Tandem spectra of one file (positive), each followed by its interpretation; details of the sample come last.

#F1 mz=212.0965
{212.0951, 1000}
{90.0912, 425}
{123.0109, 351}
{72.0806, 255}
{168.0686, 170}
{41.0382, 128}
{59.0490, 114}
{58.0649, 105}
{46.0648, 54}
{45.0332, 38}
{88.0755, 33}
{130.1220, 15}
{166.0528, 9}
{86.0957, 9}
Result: Ion formula C7H18NO4S+; adduct and structure open. Class: Organic sulfonic acids and derivatives. (p = 1.00). RT = 1064 s.
Fragment ions: 41.0382: C3H5+; 45.0332: C2H5O+; 46.0648: C2H8N+; 58.0649: C3H8N+; 59.0490: C3H7O+; 72.0806: C4H10N+; 88.0755: C4H10NO+; 90.0912: C4H12NO+; 123.0109: C3H7O3S+ loss of C4H11NO; 168.0686: C5H14NO3S+ loss of C2H4O; 212.0951: C7H18NO4S+ precursor

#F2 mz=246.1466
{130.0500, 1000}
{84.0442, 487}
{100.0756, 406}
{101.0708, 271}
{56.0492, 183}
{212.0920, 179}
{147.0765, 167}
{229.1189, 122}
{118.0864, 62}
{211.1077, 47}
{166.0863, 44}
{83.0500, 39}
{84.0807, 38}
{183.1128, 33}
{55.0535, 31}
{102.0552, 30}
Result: Ion C10H20N3O4+, likely [M+H]+ of C10H19N3O4; structure open. Class: Carboxylic acids and derivatives. (p = 0.96). RT = 1070 s.
Fragment ions: 56.0492: C3H6N+; 84.0442: C4H6NO+; 100.0756: C5H10NO+; 101.0708: C4H9N2O+; 118.0864: C5H12NO2+; 130.0500: C5H8NO3+; 147.0765: C5H11N2O3+ loss of C5H9NO; 166.0863: C9H12NO2+ loss of CH8N2O2; 211.1077: C10H15N2O3+ loss of H2O + NH3
Possible structures for C10H19N3O4 [M+H]+ (probability): 5-amino-2-(5-aminopentanoylamino)-5-oxopentanoic acid, NCCCCC(=O)NC(CCC(N)=O)C(=O)O (in silico) (17%); 5-amino-2-(4-aminopentanoylamino)-5-oxopentanoic acid, CC(N)CCC(=O)NC(CCC(N)=O)C(=O)O (in silico) (5%); other (78%)

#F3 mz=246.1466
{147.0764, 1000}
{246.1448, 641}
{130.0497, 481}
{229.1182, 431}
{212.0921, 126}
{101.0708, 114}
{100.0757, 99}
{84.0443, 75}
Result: Ion C10H20N3O4+, likely [M+H]+ of C10H19N3O4; structure open. Class: Carboxylic acids and derivatives. (p = 1.00). RT = 1068 s.
Fragment ions: 84.0443: C4H6NO+; 100.0757: C5H10NO+; 101.0708: C4H9N2O+; 130.0497: C5H8NO3+; 147.0764: C5H11N2O3+ loss of C5H9NO; 229.1182: C10H17N2O4+ loss of NH3; 246.1448: C10H20N3O4+ precursor
Possible structures for C10H19N3O4 [M+H]+ (probability): 5-amino-2-(5-aminopentanoylamino)-5-oxopentanoic acid, NCCCCC(=O)NC(CCC(N)=O)C(=O)O (in silico) (17%); 5-amino-2-(4-aminopentanoylamino)-5-oxopentanoic acid, CC(N)CCC(=O)NC(CCC(N)=O)C(=O)O (in silico) (5%); other (78%)

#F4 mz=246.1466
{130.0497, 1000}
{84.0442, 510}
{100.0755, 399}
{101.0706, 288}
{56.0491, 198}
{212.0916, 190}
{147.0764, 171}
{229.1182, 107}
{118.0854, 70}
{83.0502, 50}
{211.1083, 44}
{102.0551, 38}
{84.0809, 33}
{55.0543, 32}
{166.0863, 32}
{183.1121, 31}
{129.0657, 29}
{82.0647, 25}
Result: Ion C10H20N3O4+, likely [M+H]+ of C10H19N3O4; structure open. Class: Carboxylic acids and derivatives. (p = 0.96). RT = 1069 s.
Fragment ions: 56.0491: C3H6N+; 84.0442: C4H6NO+; 100.0755: C5H10NO+; 101.0706: C4H9N2O+; 118.0854: C5H12NO2+; 130.0497: C5H8NO3+; 147.0764: C5H11N2O3+ loss of C5H9NO; 229.1182: C10H17N2O4+ loss of NH3
Possible structures for C10H19N3O4 [M+H]+ (probability): 5-amino-2-(5-aminopentanoylamino)-5-oxopentanoic acid, NCCCCC(=O)NC(CCC(N)=O)C(=O)O (in silico) (17%); 5-amino-2-(4-aminopentanoylamino)-5-oxopentanoic acid, CC(N)CCC(=O)NC(CCC(N)=O)C(=O)O (in silico) (5%); other (78%)

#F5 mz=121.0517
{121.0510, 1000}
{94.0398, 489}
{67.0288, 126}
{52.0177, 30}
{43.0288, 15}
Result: Level 2: Purine | C5H4N4 | [M+H]+ | c1ncc2nc[nH]c2n1. Belongs to Organoheterocyclic compounds / Imidazopyrimidines. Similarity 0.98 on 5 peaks. RT = 1062 s.
Fragment ions: 52.0177: C3H2N+ loss of C2H3N3; 67.0288: C3H3N2+ loss of C2H2N2; 94.0398: C4H4N3+ loss of HCN; 121.0510: C5H5N4+ precursor

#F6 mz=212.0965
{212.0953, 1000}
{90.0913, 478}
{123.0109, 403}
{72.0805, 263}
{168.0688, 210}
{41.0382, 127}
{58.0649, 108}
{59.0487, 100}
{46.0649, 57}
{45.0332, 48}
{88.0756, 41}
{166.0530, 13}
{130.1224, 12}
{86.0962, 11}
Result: Ion formula C7H18NO4S+; adduct and structure open. Class: Organic sulfonic acids and derivatives. (p = 1.00). RT = 1067 s.
Fragment ions: 41.0382: C3H5+; 45.0332: C2H5O+; 46.0649: C2H8N+; 58.0649: C3H8N+; 59.0487: C3H7O+; 72.0805: C4H10N+; 88.0756: C4H10NO+; 90.0913: C4H12NO+; 123.0109: C3H7O3S+ loss of C4H11NO; 168.0688: C5H14NO3S+ loss of C2H4O; 212.0953: C7H18NO4S+ precursor

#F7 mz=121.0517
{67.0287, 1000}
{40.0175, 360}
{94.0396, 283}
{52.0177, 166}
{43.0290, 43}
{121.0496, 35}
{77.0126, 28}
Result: [M+H]+ of Purine (C5H4N4); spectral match. c1ncc2nc[nH]c2n1 Isomers are not excluded. Belongs to Imidazopyrimidines. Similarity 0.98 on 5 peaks. RT = 1058 s.
Fragment ions: 40.0175: C2H2N+ loss of C3H3N3; 52.0177: C3H2N+ loss of C2H3N3; 67.0287: C3H3N2+ loss of C2H2N2; 94.0396: C4H4N3+ loss of HCN; 121.0496: C5H5N4+ precursor

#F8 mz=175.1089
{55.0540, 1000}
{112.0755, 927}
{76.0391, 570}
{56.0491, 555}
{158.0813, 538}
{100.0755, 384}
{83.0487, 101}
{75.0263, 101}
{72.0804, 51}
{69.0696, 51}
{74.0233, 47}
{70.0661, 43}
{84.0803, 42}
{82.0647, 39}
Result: Ion C7H15N2O3+, likely [M+H]+ of C7H14N2O3; structure open. Class: Carboxylic acids and derivatives. (p = 1.00). RT = 1072 s.
Fragment ions: 55.0540: C4H7+; 56.0491: C3H6N+; 69.0696: C5H9+; 72.0804: C4H10N+; 74.0233: C2H4NO2+; 76.0391: C2H6NO2+ loss of C5H9NO; 83.0487: C5H7O+ loss of C2H8N2O2; 84.0803: C5H10N+ loss of C2H5NO3; 100.0755: C5H10NO+ loss of C2H5NO2; 112.0755: C6H10NO+ loss of CH5NO2; 158.0813: C7H12NO3+ loss of NH3
Possible structures for C7H14N2O3 [M+H]+ (probability): 2-(5-aminopentanoylamino)acetic acid, NCCCCC(=O)NCC(=O)O (in silico) (22%); other (78%)

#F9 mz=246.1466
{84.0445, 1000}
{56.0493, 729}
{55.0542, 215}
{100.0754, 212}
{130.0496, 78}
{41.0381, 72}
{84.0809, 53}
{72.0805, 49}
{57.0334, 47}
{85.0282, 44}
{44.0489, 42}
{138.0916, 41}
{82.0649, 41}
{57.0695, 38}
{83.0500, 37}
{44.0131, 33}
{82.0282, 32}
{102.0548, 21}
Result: Ion C10H20N3O4+, likely [M+H]+ of C10H19N3O4; structure open. Class: Carboxylic acids and derivatives. (p = 1.00). RT = 1071 s.
Fragment ions: 41.0381: C3H5+; 44.0489: C2H6N+; 55.0542: C4H7+; 56.0493: C3H6N+; 57.0334: C3H5O+; 72.0805: C4H10N+; 82.0649: C5H8N+; 84.0445: C4H6NO+; 84.0809: C5H10N+; 85.0282: C4H5O2+; 100.0754: C5H10NO+; 130.0496: C5H8NO3+; 138.0916: C8H12NO+
Possible structures for C10H19N3O4 [M+H]+ (probability): 5-amino-2-(5-aminopentanoylamino)-5-oxopentanoic acid, NCCCCC(=O)NC(CCC(N)=O)C(=O)O (in silico) (20%); other (80%)

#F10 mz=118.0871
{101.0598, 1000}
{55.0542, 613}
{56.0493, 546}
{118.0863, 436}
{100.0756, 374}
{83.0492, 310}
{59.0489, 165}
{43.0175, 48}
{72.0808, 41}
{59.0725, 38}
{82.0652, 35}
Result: Tentative: 5-aminopentanoate (C5H11NO2, [M+H]+), NCCCCC(=O)O, or a close isomer. Ambiguous: 3-Amino-2,2-dimethylpropanoic acid (CC(C)(CN)C(=O)O) fits too. (Organic acids and derivatives / Carboxylic acids and derivatives). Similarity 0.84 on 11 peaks. RT = 1060 s.
Fragment ions: 43.0175: C2H3O+ loss of C3H9NO; 55.0542: C4H7+ loss of CH5NO2; 56.0493: C3H6N+ loss of C2H6O2; 59.0489: C3H7O+ loss of C2H5NO; 72.0808: C4H10N+ loss of CH2O2; 82.0652: C5H8N+ loss of 2 H2O; 83.0492: C5H7O+ loss of H2O + NH3; 100.0756: C5H10NO+ loss of H2O; 101.0598: C5H9O2+ loss of NH3; 118.0863: C5H12NO2+ precursor

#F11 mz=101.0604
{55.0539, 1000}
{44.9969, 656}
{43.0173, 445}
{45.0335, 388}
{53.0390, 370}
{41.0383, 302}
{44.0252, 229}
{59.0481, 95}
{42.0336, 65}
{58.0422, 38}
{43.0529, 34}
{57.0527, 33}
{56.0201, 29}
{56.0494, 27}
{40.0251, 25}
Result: Ion C5H9O2+, likely [M+H]+ of C5H8O2; structure open. (p = 0.99). RT = 1044 s.
Fragment ions: 41.0383: C3H5+ loss of C2H4O2; 43.0173: C2H3O+ loss of C3H6O; 44.9969: CHO2+ loss of C4H8; 45.0335: C2H5O+ loss of C3H4O; 53.0390: C4H5+ loss of CH4O2; 55.0539: C4H7+ loss of CH2O2; 59.0481: C3H7O+ loss of C2H2O
Possible structures for C5H8O2 [M+H]+ (probability): 4-pentenoic acid, C=CCCC(=O)O (5%); Tiglic acid, CC=C(C)C(=O)O (4%); Gamma-Valerolactone, CC1CCC(=O)O1 (4%); other (87%)

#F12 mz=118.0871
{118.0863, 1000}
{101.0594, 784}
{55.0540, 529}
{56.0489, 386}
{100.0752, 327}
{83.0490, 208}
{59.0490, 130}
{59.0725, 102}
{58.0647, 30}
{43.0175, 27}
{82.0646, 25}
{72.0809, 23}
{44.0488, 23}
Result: Tentative: 5-aminopentanoate (C5H11NO2, [M+H]+), NCCCCC(=O)O, or a close isomer. Ambiguous: 3-Amino-2,2-dimethylpropanoic acid (CC(C)(CN)C(=O)O) fits too. Compound class: Organic acids and derivatives > Carboxylic acids and derivatives. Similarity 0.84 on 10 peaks. RT = 1065 s.
Fragment ions: 55.0540: C4H7+ loss of CH5NO2; 56.0489: C3H6N+ loss of C2H6O2; 58.0647: C3H8N+ loss of C2H4O2; 59.0490: C3H7O+ loss of C2H5NO; 72.0809: C4H10N+ loss of CH2O2; 82.0646: C5H8N+ loss of 2 H2O; 83.0490: C5H7O+ loss of H2O + NH3; 100.0752: C5H10NO+ loss of H2O; 101.0594: C5H9O2+ loss of NH3; 118.0863: C5H12NO2+ precursor

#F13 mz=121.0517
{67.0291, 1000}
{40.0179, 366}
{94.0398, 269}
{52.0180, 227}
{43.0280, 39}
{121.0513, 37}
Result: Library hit: Purine; C5H4N4; [M+H]+; c1ncc2nc[nH]c2n1. Class: Organoheterocyclic compounds / Imidazopyrimidines. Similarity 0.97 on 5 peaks. RT = 1062 s.
Fragment ions: 40.0179: C2H2N+ loss of C3H3N3; 52.0180: C3H2N+ loss of C2H3N3; 67.0291: C3H3N2+ loss of C2H2N2; 94.0398: C4H4N3+ loss of HCN; 121.0513: C5H5N4+ precursor

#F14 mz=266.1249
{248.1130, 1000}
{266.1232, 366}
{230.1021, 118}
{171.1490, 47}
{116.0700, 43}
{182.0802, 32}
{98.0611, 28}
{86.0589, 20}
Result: Ion C10H20NO7+, likely [M+H]+ of C10H19NO7; structure open. Class: Carboxylic acids and derivatives. (p = 0.99). RT = 1058 s.
Fragment ions: 116.0700: C5H10NO2+; 230.1021: C10H16NO5+ loss of 2 H2O; 248.1130: C10H18NO6+ loss of H2O; 266.1232: C10H20NO7+ precursor
Possible structures for C10H19NO7 [M+H]+ (probability): 1-[(3-carboxypropyl)amino]-1-deoxy-fructofuranose, O=C(O)CCCNCC1(O)OC(CO)C(O)C1O (11%); O=C(O)CCCNCC1(O)OCC(O)C(O)C1O (8%); O=C(O)CCCNCC(=O)C(O)C(O)C(O)CO (6%); O=CC(NCCCC(=O)O)C(O)C(O)C(O)CO (in silico) (3%); other (72%)

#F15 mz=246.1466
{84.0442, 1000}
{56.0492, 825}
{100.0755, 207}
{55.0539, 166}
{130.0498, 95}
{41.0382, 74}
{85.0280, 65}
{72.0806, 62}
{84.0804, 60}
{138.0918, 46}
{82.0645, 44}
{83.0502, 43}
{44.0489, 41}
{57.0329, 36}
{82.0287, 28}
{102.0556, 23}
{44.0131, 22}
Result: Ion C10H20N3O4+, likely [M+H]+ of C10H19N3O4; structure open. Class: Carboxylic acids and derivatives. (p = 1.00). RT = 1069 s.
Fragment ions: 41.0382: C3H5+; 44.0489: C2H6N+; 55.0539: C4H7+; 56.0492: C3H6N+; 72.0806: C4H10N+; 82.0645: C5H8N+; 84.0442: C4H6NO+; 84.0804: C5H10N+; 85.0280: C4H5O2+; 100.0755: C5H10NO+; 130.0498: C5H8NO3+; 138.0918: C8H12NO+
Possible structures for C10H19N3O4 [M+H]+ (probability): 5-amino-2-(5-aminopentanoylamino)-5-oxopentanoic acid, NCCCCC(=O)NC(CCC(N)=O)C(=O)O (in silico) (20%); other (80%)

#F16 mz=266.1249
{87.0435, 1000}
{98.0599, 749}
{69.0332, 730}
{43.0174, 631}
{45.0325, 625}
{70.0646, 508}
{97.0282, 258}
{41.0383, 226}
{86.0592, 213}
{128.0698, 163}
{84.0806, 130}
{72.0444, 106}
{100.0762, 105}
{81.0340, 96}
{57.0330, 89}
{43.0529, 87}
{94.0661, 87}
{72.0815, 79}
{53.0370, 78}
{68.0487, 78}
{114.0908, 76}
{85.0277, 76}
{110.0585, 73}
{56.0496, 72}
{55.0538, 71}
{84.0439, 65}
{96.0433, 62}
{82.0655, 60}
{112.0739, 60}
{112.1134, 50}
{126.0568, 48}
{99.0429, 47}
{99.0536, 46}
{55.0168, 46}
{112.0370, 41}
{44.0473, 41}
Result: Ion C10H20NO7+, likely [M+H]+ of C10H19NO7; structure open. Class: Carboxylic acids and derivatives. (p = 0.98). RT = 1059 s.
Fragment ions: 41.0383: C3H5+; 43.0174: C2H3O+; 45.0325: C2H5O+; 55.0168: C3H3O+; 55.0538: C4H7+; 56.0496: C3H6N+; 57.0330: C3H5O+; 68.0487: C4H6N+; 69.0332: C4H5O+; 70.0646: C4H8N+; 72.0444: C3H6NO+; 72.0815: C4H10N+; 81.0340: C5H5O+; 82.0655: C5H8N+; 84.0439: C4H6NO+; 84.0806: C5H10N+; 85.0277: C4H5O2+; 86.0592: C4H8NO+; 87.0435: C4H7O2+; 96.0433: C5H6NO+; 97.0282: C5H5O2+; 98.0599: C5H8NO+; 100.0762: C5H10NO+; 114.0908: C6H12NO+; 128.0698: C6H10NO2+
Possible structures for C10H19NO7 [M+H]+ (probability): O=C(O)CCCNCC1(O)OCC(O)C(O)C1O (18%); 1-[(3-carboxypropyl)amino]-1-deoxy-fructofuranose, O=C(O)CCCNCC1(O)OC(CO)C(O)C1O (17%); other (65%)

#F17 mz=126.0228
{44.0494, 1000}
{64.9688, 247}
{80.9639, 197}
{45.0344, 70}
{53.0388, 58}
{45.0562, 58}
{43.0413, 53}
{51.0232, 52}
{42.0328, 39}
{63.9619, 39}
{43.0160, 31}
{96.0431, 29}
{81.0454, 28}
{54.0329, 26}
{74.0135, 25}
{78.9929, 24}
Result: C2H7NO3S, seen as [M+H]+. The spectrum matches Taurine, S(=O)(=O)(O)CCN (MSI level 2). Class: Organic acids and derivatives > Organic sulfonic acids and derivatives. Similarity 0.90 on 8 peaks. RT = 1047 s.
Fragment ions: 42.0328: C2H4N+ loss of H4O3S; 44.0494: C2H6N+ loss of H2O3S; 45.0344: C2H5O+ loss of H3NO2S; 64.9688: HO2S+ loss of C2H7NO; 80.9639: HO3S+ loss of C2H7N

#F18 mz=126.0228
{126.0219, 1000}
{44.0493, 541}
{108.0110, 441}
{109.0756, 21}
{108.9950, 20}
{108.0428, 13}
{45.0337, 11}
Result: C2H7NO3S, seen as [M+H]+. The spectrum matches Taurine, NCCS(=O)(=O)O (MSI level 2). Compound class: Organic acids and derivatives > Organic sulfonic acids and derivatives. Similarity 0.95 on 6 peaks. RT = 1046 s.
Fragment ions: 44.0493: C2H6N+ loss of H2O3S; 45.0337: C2H5O+ loss of H3NO2S; 108.0110: C2H6NO2S+ loss of H2O; 108.9950: C2H5O3S+ loss of NH3; 126.0219: C2H8NO3S+ precursor

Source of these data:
Organism or sample type: Mus musculus
Mass spectrometer: Agilent 6545 series quadrupole
Material: feces
Strain: C57BL/6
Time: day 5
Mouse group: B
Dataset: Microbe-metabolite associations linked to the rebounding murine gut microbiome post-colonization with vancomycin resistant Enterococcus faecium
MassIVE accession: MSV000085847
